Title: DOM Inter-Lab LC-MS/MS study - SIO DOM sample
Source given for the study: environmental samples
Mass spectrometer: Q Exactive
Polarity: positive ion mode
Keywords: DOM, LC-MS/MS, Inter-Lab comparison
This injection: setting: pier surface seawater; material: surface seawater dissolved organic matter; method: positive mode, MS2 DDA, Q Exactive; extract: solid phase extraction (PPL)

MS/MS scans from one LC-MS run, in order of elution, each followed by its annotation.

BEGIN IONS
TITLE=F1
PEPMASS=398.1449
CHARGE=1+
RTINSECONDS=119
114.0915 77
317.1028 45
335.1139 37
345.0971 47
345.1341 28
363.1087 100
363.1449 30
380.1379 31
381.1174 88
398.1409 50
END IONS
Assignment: Unassigned.

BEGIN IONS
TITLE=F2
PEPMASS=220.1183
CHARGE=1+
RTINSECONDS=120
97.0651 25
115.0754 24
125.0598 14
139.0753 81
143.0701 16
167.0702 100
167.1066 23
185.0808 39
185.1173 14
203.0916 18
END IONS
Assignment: Composition C9H18NO5+; not identified further.
Annotated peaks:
m/z 97.0651 C6H9O+
m/z 115.0754 C6H11O2+
m/z 125.0598 C7H9O2+ (C2H9NO3 lost)
m/z 139.0753 C8H11O2+ (CH7NO3 lost)
m/z 143.0701 C7H11O3+ (C2H7NO2 lost)
m/z 167.0702 C9H11O3+ (2 H2O + NH3 lost)
m/z 185.0808 C9H13O4+ (H2O + NH3 lost)
m/z 203.0916 C9H15O5+ (NH3 lost)

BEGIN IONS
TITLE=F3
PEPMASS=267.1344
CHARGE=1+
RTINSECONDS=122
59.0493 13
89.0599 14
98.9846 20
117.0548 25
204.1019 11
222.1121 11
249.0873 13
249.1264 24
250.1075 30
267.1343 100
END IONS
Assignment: Composition C13H19N2O4+; not identified further.
Annotated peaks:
m/z 59.0493 C3H7O+
m/z 89.0599 C4H9O2+
m/z 117.0548 C5H9O3+
m/z 204.1019 C12H14NO2+ (CH5NO2 lost)
m/z 222.1121 C12H16NO3+ (CH3NO lost)
m/z 250.1075 C13H16NO4+ (NH3 lost)
m/z 267.1343 C13H19N2O4+ (precursor)

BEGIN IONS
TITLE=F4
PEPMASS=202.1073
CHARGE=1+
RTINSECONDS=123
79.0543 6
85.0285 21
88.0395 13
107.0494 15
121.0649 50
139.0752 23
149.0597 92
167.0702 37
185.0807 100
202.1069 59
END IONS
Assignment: Composition C9H16NO4+; not identified further.
Annotated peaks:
m/z 79.0543 C6H7+
m/z 85.0285 C4H5O2+
m/z 88.0395 C3H6NO2+
m/z 107.0494 C7H7O+ (C2H9NO3 lost)
m/z 121.0649 C8H9O+ (CH7NO3 lost)
m/z 139.0752 C8H11O2+ (CH5NO2 lost)
m/z 149.0597 C9H9O2+ (2 H2O + NH3 lost)
m/z 167.0702 C9H11O3+ (H2O + NH3 lost)
m/z 185.0807 C9H13O4+ (NH3 lost)
m/z 202.1069 C9H16NO4+ (precursor)

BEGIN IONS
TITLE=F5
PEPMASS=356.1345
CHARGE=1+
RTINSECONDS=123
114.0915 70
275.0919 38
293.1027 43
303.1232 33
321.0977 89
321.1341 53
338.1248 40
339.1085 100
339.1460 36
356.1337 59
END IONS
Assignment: Composition C16H22NO8+; not identified further.
Annotated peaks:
m/z 114.0915 C6H12NO+
m/z 275.0919 C15H15O5+ (CH7NO3 lost)
m/z 293.1027 C15H17O6+ (CH5NO2 lost)
m/z 321.0977 C16H17O7+ (H2O + NH3 lost)
m/z 338.1248 C16H20NO7+ (H2O lost)
m/z 339.1085 C16H19O8+ (NH3 lost)
m/z 356.1337 C16H22NO8+ (precursor)

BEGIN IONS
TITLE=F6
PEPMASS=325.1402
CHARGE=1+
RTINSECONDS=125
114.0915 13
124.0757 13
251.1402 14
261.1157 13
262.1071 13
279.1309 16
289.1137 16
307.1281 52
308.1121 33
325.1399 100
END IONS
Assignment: Composition C15H21N2O6+; not identified further.
Annotated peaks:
m/z 114.0915 C6H12NO+
m/z 124.0757 C7H10NO+
m/z 251.1402 C13H19N2O3+ (C2H2O3 lost)
m/z 262.1071 C14H16NO4+ (CH5NO2 lost)
m/z 307.1281 C15H19N2O5+ (H2O lost)
m/z 308.1121 C15H18NO6+ (NH3 lost)
m/z 325.1399 C15H21N2O6+ (precursor)

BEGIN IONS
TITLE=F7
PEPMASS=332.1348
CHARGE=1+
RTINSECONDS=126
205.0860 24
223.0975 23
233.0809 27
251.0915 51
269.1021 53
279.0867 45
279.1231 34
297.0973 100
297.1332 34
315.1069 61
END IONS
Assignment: Ion C14H22NO8+, likely [M+NH4]+ of C14H18O8; structure open.
Annotated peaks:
m/z 205.0860 C12H13O3+
m/z 223.0975 C12H15O4+
m/z 233.0809 C13H13O4+ (CH9NO4 lost)
m/z 251.0915 C13H15O5+ (CH7NO3 lost)
m/z 269.1021 C13H17O6+ (CH5NO2 lost)
m/z 279.0867 C14H15O6+ (2 H2O + NH3 lost)
m/z 297.0973 C14H17O7+ (H2O + NH3 lost)
m/z 315.1069 C14H19O8+ (NH3 lost)

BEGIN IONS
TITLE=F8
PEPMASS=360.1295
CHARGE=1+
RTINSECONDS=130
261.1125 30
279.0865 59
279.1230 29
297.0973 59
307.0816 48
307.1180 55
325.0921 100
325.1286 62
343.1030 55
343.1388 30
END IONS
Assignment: Composition C15H22NO9+; not identified further.
Annotated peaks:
m/z 279.0865 C14H15O6+ (CH7NO3 lost)
m/z 297.0973 C14H17O7+ (CH5NO2 lost)
m/z 307.0816 C15H15O7+ (2 H2O + NH3 lost)
m/z 325.0921 C15H17O8+ (H2O + NH3 lost)
m/z 343.1030 C15H19O9+ (NH3 lost)

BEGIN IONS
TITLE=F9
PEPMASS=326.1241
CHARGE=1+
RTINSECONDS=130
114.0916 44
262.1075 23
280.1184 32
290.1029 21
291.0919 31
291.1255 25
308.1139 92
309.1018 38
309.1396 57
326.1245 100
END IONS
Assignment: Composition C15H20NO7+; not identified further.
Annotated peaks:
m/z 114.0916 C6H12NO+
m/z 262.1075 C14H16NO4+ (CH2O2 + H2O lost)
m/z 280.1184 C14H18NO5+ (CH2O2 lost)
m/z 290.1029 C15H16NO5+ (2 H2O lost)
m/z 308.1139 C15H18NO6+ (H2O lost)
m/z 326.1245 C15H20NO7+ (precursor)

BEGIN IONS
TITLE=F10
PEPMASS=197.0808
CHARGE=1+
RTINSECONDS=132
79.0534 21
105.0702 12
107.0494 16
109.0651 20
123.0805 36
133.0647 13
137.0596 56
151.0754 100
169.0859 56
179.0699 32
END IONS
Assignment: Composition C10H13O4+; not identified further.
Annotated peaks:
m/z 79.0534 C6H7+
m/z 105.0702 C8H9+ (C2H4O4 lost)
m/z 107.0494 C7H7O+ (C3H6O3 lost)
m/z 109.0651 C7H9O+ (C3H4O3 lost)
m/z 133.0647 C9H9O+ (CH2O2 + H2O lost)
m/z 137.0596 C8H9O2+ (C2H4O2 lost)
m/z 151.0754 C9H11O2+ (CH2O2 lost)
m/z 169.0859 C9H13O3+ (CO lost)
m/z 179.0699 C10H11O3+ (H2O lost)

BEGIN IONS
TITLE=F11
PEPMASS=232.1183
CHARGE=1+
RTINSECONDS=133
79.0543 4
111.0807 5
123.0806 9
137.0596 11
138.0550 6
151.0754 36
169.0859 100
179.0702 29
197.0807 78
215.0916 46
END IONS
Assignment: Composition C10H18NO5+; not identified further.
Annotated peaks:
m/z 79.0543 C6H7+
m/z 111.0807 C7H11O+
m/z 137.0596 C8H9O2+ (C2H9NO3 lost)
m/z 151.0754 C9H11O2+ (CH7NO3 lost)
m/z 169.0859 C9H13O3+ (CH5NO2 lost)
m/z 179.0702 C10H11O3+ (2 H2O + NH3 lost)
m/z 197.0807 C10H13O4+ (H2O + NH3 lost)
m/z 215.0916 C10H15O5+ (NH3 lost)

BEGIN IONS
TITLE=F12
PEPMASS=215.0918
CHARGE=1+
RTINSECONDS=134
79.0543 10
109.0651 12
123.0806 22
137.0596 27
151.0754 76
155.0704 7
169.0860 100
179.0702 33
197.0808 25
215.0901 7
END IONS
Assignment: Composition C10H15O5+; not identified further.
Annotated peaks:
m/z 79.0543 C6H7+
m/z 109.0651 C7H9O+
m/z 137.0596 C8H9O2+ (C2H6O3 lost)
m/z 151.0754 C9H11O2+ (CH2O2 + H2O lost)
m/z 155.0704 C8H11O3+ (C2H4O2 lost)
m/z 169.0860 C9H13O3+ (CH2O2 lost)
m/z 179.0702 C10H11O3+ (2 H2O lost)
m/z 197.0808 C10H13O4+ (H2O lost)
m/z 215.0901 C10H15O5+ (precursor)

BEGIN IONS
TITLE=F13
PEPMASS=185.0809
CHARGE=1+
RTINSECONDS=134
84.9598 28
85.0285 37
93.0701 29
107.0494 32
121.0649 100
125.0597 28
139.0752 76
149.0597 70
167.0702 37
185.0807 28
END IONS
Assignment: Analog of Hydroxyphenyllactic acid (O=C(O)C(O)Cc1ccc(O)cc1); mass difference +2.0157, +H2. (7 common, 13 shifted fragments) Ion C9H13O4+, neutral C9H12O4. The scaffold is a hypothesis.
Annotated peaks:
m/z 85.0285 C4H5O2+
m/z 93.0701 C7H9+ (C2H4O4 lost)
m/z 107.0494 C7H7O+ (C2H6O3 lost)
m/z 121.0649 C8H9O+ (CH2O2 + H2O lost)
m/z 125.0597 C7H9O2+ (C2H4O2 lost)
m/z 139.0752 C8H11O2+ (CH2O2 lost)
m/z 149.0597 C9H9O2+ (2 H2O lost)
m/z 167.0702 C9H11O3+ (H2O lost)
m/z 185.0807 C9H13O4+ (precursor)

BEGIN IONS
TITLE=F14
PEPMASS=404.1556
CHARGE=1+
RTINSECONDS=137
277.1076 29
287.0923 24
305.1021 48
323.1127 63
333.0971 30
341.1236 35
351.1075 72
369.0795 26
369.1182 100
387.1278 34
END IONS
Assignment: Composition C17H26NO10+; not identified further.
Annotated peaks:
m/z 277.1076 C15H17O5+
m/z 287.0923 C16H15O5+
m/z 305.1021 C16H17O6+ (CH9NO4 lost)
m/z 323.1127 C16H19O7+ (CH7NO3 lost)
m/z 333.0971 C17H17O7+ (H9NO3 lost)
m/z 341.1236 C16H21O8+ (CH5NO2 lost)
m/z 351.1075 C17H19O8+ (2 H2O + NH3 lost)
m/z 369.1182 C17H21O9+ (H2O + NH3 lost)
m/z 387.1278 C17H23O10+ (NH3 lost)

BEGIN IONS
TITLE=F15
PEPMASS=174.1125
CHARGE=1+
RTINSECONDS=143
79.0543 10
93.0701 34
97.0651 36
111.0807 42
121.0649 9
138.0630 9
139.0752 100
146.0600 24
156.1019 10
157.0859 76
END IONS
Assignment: Composition C8H16NO3+; not identified further.
Annotated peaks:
m/z 79.0543 C6H7+ (C2H9NO3 lost)
m/z 93.0701 C7H9+ (CH7NO3 lost)
m/z 97.0651 C6H9O+ (C2H7NO2 lost)
m/z 111.0807 C7H11O+ (CH5NO2 lost)
m/z 121.0649 C8H9O+ (2 H2O + NH3 lost)
m/z 139.0752 C8H11O2+ (H2O + NH3 lost)
m/z 156.1019 C8H14NO2+ (H2O lost)
m/z 157.0859 C8H13O3+ (NH3 lost)

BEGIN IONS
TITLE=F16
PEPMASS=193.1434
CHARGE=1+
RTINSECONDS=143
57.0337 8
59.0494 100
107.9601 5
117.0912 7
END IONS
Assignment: Ion C9H21O4+, likely [M+H]+ of C9H20O4; structure open. Class: Organooxygen compounds.
Annotated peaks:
m/z 57.0337 C3H5O+
m/z 59.0494 C3H7O+
m/z 117.0912 C6H13O2+ (C3H8O2 lost)
Candidates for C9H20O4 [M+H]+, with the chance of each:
2-[2-(2-hydroxypropoxy)propoxy]propan-1-ol, CC(O)COC(C)COC(C)CO: 0.35
3-[3-(3-hydroxypropoxy)propoxy]propan-1-ol, OCCCOCCCOCCCO: 0.05
1-[2-(2-hydroxypropoxy)propoxy]propan-2-ol, CC(O)COCC(C)OCC(C)O: 0.03
not listed: 0.57

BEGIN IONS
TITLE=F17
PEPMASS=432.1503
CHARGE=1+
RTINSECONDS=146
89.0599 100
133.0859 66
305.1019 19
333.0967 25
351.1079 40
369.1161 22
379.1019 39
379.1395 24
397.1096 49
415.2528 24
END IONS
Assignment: Ion C18H26NO11+, likely [M+NH4]+ of C18H22O11; structure open.
Annotated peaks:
m/z 89.0599 C4H9O2+
m/z 133.0859 C6H13O3+
m/z 305.1019 C16H17O6+
m/z 333.0967 C17H17O7+ (CH9NO4 lost)
m/z 351.1079 C17H19O8+ (CH7NO3 lost)
m/z 379.1019 C18H19O9+ (2 H2O + NH3 lost)

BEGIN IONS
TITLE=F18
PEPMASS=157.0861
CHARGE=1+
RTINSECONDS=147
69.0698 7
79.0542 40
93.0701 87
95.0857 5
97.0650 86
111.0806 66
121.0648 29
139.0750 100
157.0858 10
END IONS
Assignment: Composition C8H13O3+; not identified further.
Annotated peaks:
m/z 69.0698 C5H9+ (C3H4O3 lost)
m/z 79.0542 C6H7+ (C2H6O3 lost)
m/z 93.0701 C7H9+ (CH2O2 + H2O lost)
m/z 95.0857 C7H11+ (CH2O3 lost)
m/z 97.0650 C6H9O+ (C2H4O2 lost)
m/z 111.0806 C7H11O+ (CH2O2 lost)
m/z 121.0648 C8H9O+ (2 H2O lost)
m/z 139.0750 C8H11O2+ (H2O lost)
m/z 157.0858 C8H13O3+ (precursor)

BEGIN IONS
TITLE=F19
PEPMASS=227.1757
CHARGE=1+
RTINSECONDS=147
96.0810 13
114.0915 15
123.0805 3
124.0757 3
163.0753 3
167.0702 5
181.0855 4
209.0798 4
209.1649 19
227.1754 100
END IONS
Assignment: Composition C12H23N2O2+; not identified further.
Annotated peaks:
m/z 96.0810 C6H10N+
m/z 114.0915 C6H12NO+
m/z 124.0757 C7H10NO+
m/z 209.1649 C12H21N2O+ (H2O lost)
m/z 227.1754 C12H23N2O2+ (precursor)

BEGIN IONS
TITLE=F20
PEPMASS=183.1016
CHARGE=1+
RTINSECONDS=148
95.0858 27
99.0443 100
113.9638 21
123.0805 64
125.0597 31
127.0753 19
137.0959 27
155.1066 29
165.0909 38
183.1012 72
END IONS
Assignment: Composition C10H15O3+; not identified further.
Annotated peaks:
m/z 95.0858 C7H11+ (C3H4O3 lost)
m/z 99.0443 C5H7O2+ (C5H8O lost)
m/z 125.0597 C7H9O2+ (C3H6O lost)
m/z 127.0753 C7H11O2+ (C3H4O lost)
m/z 137.0959 C9H13O+ (CH2O2 lost)
m/z 155.1066 C9H15O2+ (CO lost)
m/z 165.0909 C10H13O2+ (H2O lost)
m/z 183.1012 C10H15O3+ (precursor)

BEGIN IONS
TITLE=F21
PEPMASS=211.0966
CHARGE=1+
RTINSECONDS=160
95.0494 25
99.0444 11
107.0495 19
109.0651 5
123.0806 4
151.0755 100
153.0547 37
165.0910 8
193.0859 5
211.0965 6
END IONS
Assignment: Composition C11H15O4+; not identified further.
Annotated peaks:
m/z 95.0494 C6H7O+
m/z 99.0444 C5H7O2+
m/z 107.0495 C7H7O+
m/z 109.0651 C7H9O+
m/z 151.0755 C9H11O2+ (C2H4O2 lost)
m/z 153.0547 C8H9O3+ (C3H6O lost)
m/z 165.0910 C10H13O2+ (CH2O2 lost)
m/z 193.0859 C11H13O3+ (H2O lost)
m/z 211.0965 C11H15O4+ (precursor)

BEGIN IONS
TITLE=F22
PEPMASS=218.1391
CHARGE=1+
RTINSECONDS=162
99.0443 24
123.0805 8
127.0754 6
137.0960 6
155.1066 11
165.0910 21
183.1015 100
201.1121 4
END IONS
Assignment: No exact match. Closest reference: 2-((1S)-1-Hydroxypentyl)-4-methoxy-2,3-dihydropyran-6-one, CCCCC(O)C1CC(OC)=CC(=O)O1 ([M+NH4]+ 232.1543), shifted by -14.0157 (-CH2). (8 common, 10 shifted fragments) Likely C10H16O4, observed as [M+NH4]+. The formula is firmer than the structure.
Annotated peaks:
m/z 99.0443 C5H7O2+
m/z 127.0754 C7H11O2+ (C3H9NO2 lost)
m/z 137.0960 C9H13O+ (CH7NO3 lost)
m/z 155.1066 C9H15O2+ (CH5NO2 lost)
m/z 165.0910 C10H13O2+ (2 H2O + NH3 lost)
m/z 183.1015 C10H15O3+ (H2O + NH3 lost)
m/z 201.1121 C10H17O4+ (NH3 lost)

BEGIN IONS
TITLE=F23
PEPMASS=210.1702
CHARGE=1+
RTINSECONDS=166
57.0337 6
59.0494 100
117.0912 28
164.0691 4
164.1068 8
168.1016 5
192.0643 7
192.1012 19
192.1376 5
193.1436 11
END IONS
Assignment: Ion C9H24NO4+, likely [M+NH4]+ of C9H20O4; structure open. Class: Organooxygen compounds.
Annotated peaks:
m/z 57.0337 C3H5O+
m/z 59.0494 C3H7O+
m/z 117.0912 C6H13O2+ (C3H11NO2 lost)
m/z 193.1436 C9H21O4+ (NH3 lost)

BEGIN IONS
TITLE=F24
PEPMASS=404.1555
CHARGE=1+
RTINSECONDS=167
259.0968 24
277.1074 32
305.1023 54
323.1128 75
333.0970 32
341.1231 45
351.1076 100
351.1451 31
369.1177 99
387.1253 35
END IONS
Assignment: Ion C17H26NO10+, likely [M+NH4]+ of C17H22O10; structure open.
Annotated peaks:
m/z 259.0968 C15H15O4+
m/z 277.1074 C15H17O5+
m/z 305.1023 C16H17O6+ (CH9NO4 lost)
m/z 323.1128 C16H19O7+ (CH7NO3 lost)
m/z 333.0970 C17H17O7+ (H9NO3 lost)
m/z 341.1231 C16H21O8+ (CH5NO2 lost)
m/z 351.1076 C17H19O8+ (2 H2O + NH3 lost)
m/z 369.1177 C17H21O9+ (H2O + NH3 lost)

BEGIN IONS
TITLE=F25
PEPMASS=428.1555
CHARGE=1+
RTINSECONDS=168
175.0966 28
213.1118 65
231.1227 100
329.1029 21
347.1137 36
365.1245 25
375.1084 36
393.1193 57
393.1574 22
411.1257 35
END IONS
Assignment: Composition C19H26NO10+; not identified further.
Annotated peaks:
m/z 175.0966 C8H15O4+
m/z 213.1118 C11H17O4+
m/z 231.1227 C11H19O5+
m/z 329.1029 C18H17O6+ (CH9NO4 lost)
m/z 347.1137 C18H19O7+ (CH7NO3 lost)
m/z 365.1245 C18H21O8+ (CH5NO2 lost)
m/z 375.1084 C19H19O8+ (2 H2O + NH3 lost)
m/z 393.1193 C19H21O9+ (H2O + NH3 lost)

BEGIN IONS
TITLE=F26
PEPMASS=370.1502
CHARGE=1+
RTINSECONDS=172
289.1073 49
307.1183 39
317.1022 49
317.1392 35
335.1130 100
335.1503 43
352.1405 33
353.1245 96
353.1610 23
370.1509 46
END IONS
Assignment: Composition C17H24NO8+; not identified further.
Annotated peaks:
m/z 289.1073 C16H17O5+ (CH7NO3 lost)
m/z 307.1183 C16H19O6+ (CH5NO2 lost)
m/z 317.1022 C17H17O6+ (2 H2O + NH3 lost)
m/z 335.1130 C17H19O7+ (H2O + NH3 lost)
m/z 352.1405 C17H22NO7+ (H2O lost)
m/z 353.1245 C17H21O8+ (NH3 lost)
m/z 370.1509 C17H24NO8+ (precursor)

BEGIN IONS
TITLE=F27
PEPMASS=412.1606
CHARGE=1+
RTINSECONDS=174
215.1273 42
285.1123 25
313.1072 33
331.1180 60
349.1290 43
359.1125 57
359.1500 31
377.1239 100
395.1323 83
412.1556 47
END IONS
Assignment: Ion C19H26NO9+, likely [M+NH4]+ of C19H22O9; structure open.
Annotated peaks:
m/z 215.1273 C11H19O4+
m/z 285.1123 C17H17O4+
m/z 313.1072 C18H17O5+ (CH9NO4 lost)
m/z 331.1180 C18H19O6+ (CH7NO3 lost)
m/z 349.1290 C18H21O7+ (CH5NO2 lost)
m/z 359.1125 C19H19O7+ (2 H2O + NH3 lost)
m/z 377.1239 C19H21O8+ (H2O + NH3 lost)
m/z 395.1323 C19H23O9+ (NH3 lost)

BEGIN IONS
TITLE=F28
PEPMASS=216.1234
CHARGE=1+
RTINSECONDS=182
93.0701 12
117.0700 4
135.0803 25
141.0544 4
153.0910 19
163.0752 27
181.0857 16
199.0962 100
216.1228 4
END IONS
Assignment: Ion C10H18NO4+, likely [M+NH4]+ of C10H14O4; structure open.
Annotated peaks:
m/z 93.0701 C7H9+
m/z 117.0700 C9H9+ (CH9NO4 lost)
m/z 135.0803 C9H11O+ (CH7NO3 lost)
m/z 141.0544 C7H9O3+ (C3H9NO lost)
m/z 153.0910 C9H13O2+ (CH5NO2 lost)
m/z 163.0752 C10H11O2+ (2 H2O + NH3 lost)
m/z 181.0857 C10H13O3+ (H2O + NH3 lost)
m/z 199.0962 C10H15O4+ (NH3 lost)
m/z 216.1228 C10H18NO4+ (precursor)
Candidates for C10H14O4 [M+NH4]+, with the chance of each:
5-[2-(5-oxooxolan-2-yl)ethyl]oxolan-2-one, O=C1CCC(CCC2CCC(=O)O2)O1: 0.05
5-methyl-5-[(5-oxooxolan-2-yl)methyl]oxolan-2-one, CC1(CC2CCC(=O)O2)CCC(=O)O1: 0.05
not listed: 0.90

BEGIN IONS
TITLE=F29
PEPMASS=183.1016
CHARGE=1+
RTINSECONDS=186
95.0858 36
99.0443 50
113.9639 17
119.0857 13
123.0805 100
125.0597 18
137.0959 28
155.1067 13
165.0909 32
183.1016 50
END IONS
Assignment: Composition C10H15O3+; not identified further.
Annotated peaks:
m/z 95.0858 C7H11+ (C3H4O3 lost)
m/z 99.0443 C5H7O2+ (C5H8O lost)
m/z 119.0857 C9H11+ (CH2O2 + H2O lost)
m/z 125.0597 C7H9O2+ (C3H6O lost)
m/z 137.0959 C9H13O+ (CH2O2 lost)
m/z 155.1067 C9H15O2+ (CO lost)
m/z 165.0909 C10H13O2+ (H2O lost)
m/z 183.1016 C10H15O3+ (precursor)

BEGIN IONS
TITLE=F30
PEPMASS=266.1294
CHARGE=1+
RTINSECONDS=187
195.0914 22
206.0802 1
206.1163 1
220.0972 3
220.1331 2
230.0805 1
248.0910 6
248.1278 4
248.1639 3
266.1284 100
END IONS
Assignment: No annotation.
